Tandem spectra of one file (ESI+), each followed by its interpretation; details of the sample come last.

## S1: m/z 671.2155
361.1101 100 C13H22NaO10+
245.0627 97 C8H14NaO7+
107.0490 50 C7H7O+
671.2147 41 C28H40NaO17+ precursor
157.0471 4
Interpretation: Likely formula C28H40O17 ([M+Na]+, ion C28H40NaO17+). (p = 0.99). Elutes at 2.5 min.

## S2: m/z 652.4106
89.0596 100 C4H9O2+
133.0857 71 C6H13O3+
177.1118 16 C8H17O4+
87.0441 14 C4H7O2+
107.0493 3
Interpretation: Level 3: C28H58O15 | [M+NH4]+ | HO-PEG14-OH or isomer | OCCOCCOCCOCCOCCOCCOCCOCCOCCOCCOCCOCCOCCOCCO. Elutes at 2.5 min.

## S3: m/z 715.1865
313.0695 100 C17H13O6+
121.0282 96 C7H5O2+
283.0595 56 C16H11O5+
337.0713 38 C19H13O6+
415.1027 26 C21H19O9+
367.0815 24 C20H15O7+
397.0908 23 C21H17O8+
379.0815 12 C21H15O7+
323.0905 11 C19H15O5+
139.0389 9 C7H7O3+
Interpretation: Likely formula C34H34O17 ([M+H]+, ion C34H35O17+). Likely class: Flavonoids. (p = 0.99). Elutes at 2.5 min.
Structure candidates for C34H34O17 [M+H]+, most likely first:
O=C(OCC1OC(OC2C(c3c(O)cc4oc(-c5ccc(O)cc5)cc(=O)c4c3O)OC(CO)C(O)C2O)C(O)C(O)C1O)c1ccc(O)cc1 (in silico) 0.15
O=C(OCC1OC(Oc2cc3oc(-c4ccc(O)cc4)cc(=O)c3c(O)c2C2OC(CO)C(O)C(O)C2O)C(O)C(O)C1O)c1ccc(O)cc1 (in silico) 0.06
something else 0.79

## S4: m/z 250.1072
121.0282 100 C7H5O2+
130.0860 62 C6H12NO2+
84.0808 19 C5H10N+
250.1069 3 C13H16NO4+ precursor
Interpretation: Likely formula C13H15NO4 ([M+H]+, ion C13H16NO4+). (p = 0.98). Elutes at 2.5 min.
Structure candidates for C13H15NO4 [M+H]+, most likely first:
1-(4-hydroxybenzoyl)piperidine-2-carboxylic acid, O=C(O)C1CCCCN1C(=O)c1ccc(O)cc1 0.12
1-(4-hydroxybenzoyl)-2-methylpyrrolidine-2-carboxylic acid, CC1(C(=O)O)CCCN1C(=O)c1ccc(O)cc1 0.05
something else 0.83

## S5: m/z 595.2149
595.2141 100 C30H36NaO11+ precursor
175.0363 18 C8H8NaO3+
385.1254 15 C19H22NaO7+
399.1398 15 C20H24NaO7+
202.0596 3 C10H11NaO3+•
219.0622 3 C10H12NaO4+
188.0448 2 C9H9NaO3+•
313.0693 2
589.6884 1
120.0812 1
Interpretation: Likely formula C30H36O11 ([M+Na]+, ion C30H36NaO11+). (p = 0.98). Elutes at 2.6 min.
Structure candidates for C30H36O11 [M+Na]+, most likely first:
COc1cc(C(O)C(CO)Oc2ccc(C(O)C(CO)Oc3ccc(C=CCO)cc3OC)cc2OC)ccc1O (in silico) 0.13
COc1cc(C(O)C(CO)Oc2c(OC)cc(C3Oc4c(O)cc(CCCO)cc4C3CO)cc2OC)ccc1O (in silico) 0.06
COc1cc(C(O)C(CO)Oc2ccc(C3OC(c4ccc(O)c(OC)c4)C(CO)C3CO)cc2OC)ccc1O 0.03
COc1ccc(C(O)C(CO)Oc2c(OC)cc(C3Oc4c(O)cc(CCCO)cc4C3CO)cc2OC)cc1O 0.03
something else 0.75

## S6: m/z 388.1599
105.0697 100 C8H9+
105.0181 16 C3H5O4+
127.0388 13 C6H7O3+
85.0284 10 C4H5O2+
145.0493 8 C6H9O4+
97.0283 7 C5H5O2+
231.0498 5 C9H11O7+
87.0076 4
109.0282 4
Interpretation: Likely formula C17H22O9 ([M+NH4]+, ion C17H26NO9+). (p = 0.99). Elutes at 2.6 min.
Structure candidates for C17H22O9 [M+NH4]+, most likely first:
CC(OC1OC(COC(=O)CC(=O)O)C(O)C(O)C1O)c1ccccc1 (in silico) 0.19
O=C(O)CC(=O)OCC1OC(OCCc2ccccc2)C(O)C(O)C1O (in silico) 0.03
something else 0.78

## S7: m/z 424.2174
199.1325 100 C11H19O3+
181.1220 25 C11H17O2+
135.1166 20 C10H15+
153.1273 12 C10H17O+
227.1276 10 C12H19O4+
245.1382 5 C12H21O5+
121.1009 4 C9H13+
93.0698 4
97.0647 4
107.0855 4
Interpretation: Likely formula C18H30O10 ([M+NH4]+, ion C18H34NO10+). (p = 0.92). Elutes at 2.6 min.

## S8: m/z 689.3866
689.3857 100 C36H58NaO11+ precursor
375.2148 14
337.1608 13 C16H26NaO6+
127.9216 3
116.9678 3
175.9847 2
Interpretation: Likely formula C36H58O11 ([M+Na]+, ion C36H58NaO11+). (p = 0.92). Elutes at 2.6 min.

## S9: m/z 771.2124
177.0543 100 C10H9O3+
313.0695 33 C17H13O6+
145.0282 22 C9H5O2+
283.0591 17 C16H11O5+
337.0700 15 C19H13O6+
415.1013 9 C21H19O9+
433.1125 8 C21H21O10+
367.0804 7 C20H15O7+
379.0807 7 C21H15O7+
397.0914 6 C21H17O8+
Interpretation: Composition C37H39O18+; not identified further. (p = 1.00). Elutes at 2.7 min.

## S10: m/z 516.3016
173.0806 100 C8H13O4+
155.0699 50 C8H11O3+
89.0596 30 C4H9O2+
133.0856 19 C6H13O3+
217.1073 17 C10H17O5+
261.1335 17 C12H21O6+
111.0439 14 C6H7O2+
305.1586 13
371.2274 5 C16H35O9+
481.2636 5 C22H41O11+ (loss of H2O + NH3)
Interpretation: Likely formula C22H42O12 ([M+NH4]+, ion C22H46NO12+). (p = 0.96). Elutes at 2.7 min.
Structure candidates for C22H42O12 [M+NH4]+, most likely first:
O=C(O)CCCCC(=O)OCCOCCOCCOCCOCCOCCOCCOCCO 0.30
something else 0.70

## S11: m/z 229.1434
109.1011 100 C8H13+
229.1433 52 C12H21O4+ precursor
173.1170 32 C9H17O3+ (loss of C3H4O)
155.1063 11 C9H15O2+ (loss of C3H6O2)
137.0960 7 C9H13O+ (loss of C3H8O3)
119.0854 7 C9H11+
81.0699 7 C6H9+
83.0855 4
95.0854 4
91.0543 3
Interpretation: Composition C12H21O4+; not identified further. (p = 1.00). Elutes at 2.7 min.

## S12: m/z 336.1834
161.1323 100 C12H17+
179.1428 85 C12H19O+
197.1533 54 C12H21O2+
95.0855 38 C7H11+
81.0699 25 C6H9+
133.1011 24 C10H13+
319.1577 23 C15H27O5S+ (loss of NH3)
119.0856 18 C9H11+
336.1840 18 C15H30NO5S+ precursor
135.1168 14 C10H15+
Interpretation: Likely formula C15H29NO5S ([M+H]+, ion C15H30NO5S+). (p = 0.98). Elutes at 2.7 min.

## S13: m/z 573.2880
573.2875 100 C26H46NaO12+ precursor
333.0785 74 C11H18NaO10+
335.0941 33 C11H20NaO10+
Interpretation: Likely formula C26H46O12 ([M+Na]+, ion C26H46NaO12+). (p = 0.99). Elutes at 2.7 min.

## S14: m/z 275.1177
169.0758 100 C11H9N2+
107.0490 55 C7H7O+
275.1170 12 C18H15N2O+ precursor
Interpretation: Composition C18H15N2O+; not identified further. (p = 0.99). Elutes at 2.8 min.

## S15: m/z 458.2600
85.0283 100 C4H5O2+
97.0282 98 C5H5O2+
147.1375 69 C8H19O2+
115.0389 62 C5H7O3+
145.0495 61 C6H9O4+
133.0492 49 C5H9O4+
127.0387 46 C6H7O3+
85.1012 26 C6H13+
259.0817 9
223.0573 9
Interpretation: Likely formula C19H36O11 ([M+NH4]+, ion C19H40NO11+). (p = 0.95). Elutes at 2.8 min.
Structure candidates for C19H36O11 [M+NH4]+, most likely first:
CCCCCCOCCOC1OC(COC2OCC(O)C(O)C2O)C(O)C(O)C1O (in silico) 0.10
something else 0.90

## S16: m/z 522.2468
162.0217 100 C5H8NO3S+
144.0110 29 C5H6NO2S+
393.2035 26 C17H33N2O6S+
273.1512 23 C14H25O3S+
116.0163 23 C4H6NOS+
197.1537 21 C12H21O2+
161.1324 20 C12H17+
376.1774 8 C17H30NO6S+
179.1426 7 C12H19O+
375.1741 6
Interpretation: Likely formula C22H39N3O9S ([M+H]+, ion C22H40N3O9S+). (p = 0.97). Elutes at 2.8 min.
Structure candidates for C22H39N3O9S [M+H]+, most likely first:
NC(CCC(=O)NC(CSC(CCCCCCCCCO)CC(=O)O)C(=O)NCC(=O)O)C(=O)O (in silico) 0.17
something else 0.83

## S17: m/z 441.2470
441.2461 100 C21H38NaO8+ precursor
263.1976 18 C15H28NaO2+
201.0365 14 C6H10NaO6+
203.0522 13 C6H12NaO6+
261.1819 7 C15H26NaO2+
279.1562 5 C14H24NaO4+
Interpretation: Likely formula C21H38O8 ([M+Na]+, ion C21H38NaO8+). (p = 0.99). Elutes at 2.8 min.

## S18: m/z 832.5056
455.3513 100 C30H47O3+
437.3402 28 C30H45O2+
473.3613 17 C30H49O4+
175.1475 15 C13H19+
127.1116 14 C8H15O+
173.1321 8 C13H17+
419.3298 6 C30H43O+
159.1169 6 C12H15+
189.1638 5 C14H21+
161.1323 5 C12H17+
Interpretation: Likely formula C42H70O15 ([M+NH4]+, ion C42H74NO15+). (p = 0.95). Elutes at 2.8 min.

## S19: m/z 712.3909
401.2317 100 C24H33O5+
497.2888 37
83.0492 18 C5H7O+
479.2784 16
323.2007 15 C22H27O2+
341.2101 14 C22H29O3+
383.2199 12 C24H31O4+
135.0803 11 C9H11O+
187.1114 6 C13H15O+
189.1279 6 C13H17O+
Interpretation: Likely formula C36H54O13 ([M+NH4]+, ion C36H58NO13+). (p = 0.97). Elutes at 2.8 min.

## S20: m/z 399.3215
265.2271 100 C16H29N2O+
363.2995 74 C22H39N2O2+ (loss of 2 H2O)
381.3108 61 C22H41N2O3+ (loss of H2O)
283.2371 54 C16H31N2O2+
266.2111 52 C16H28NO2+
345.2895 39 C22H37N2O+ (loss of 3 H2O)
243.2064 29 C13H27N2O2+
346.2743 26 C22H36NO2+ (loss of 2 H2O + NH3)
399.3199 22 C22H43N2O4+ precursor
226.1805 21 C13H24NO2+
Interpretation: Likely formula C22H42N2O4 ([M+H]+, ion C22H43N2O4+). (p = 0.98). Elutes at 2.8 min.

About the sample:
Source: Cucumis melo
MS platform: Q Exactive
Study design: Melon roots were inoculated with Pseudomonas and Bacillus strains, including Bacillus velezensis FZB42 and mutants lacking lipopeptide or biofilm genes. Roots were sampled after 5 days in three root sections (start, middle, end) and compared with uninoculated controls.
Material: root, start section
Time: 5 days
Genotype: FZB42 fen mutant
Treatment: Bacillus velezensis FZB42
Study: bacterized roots
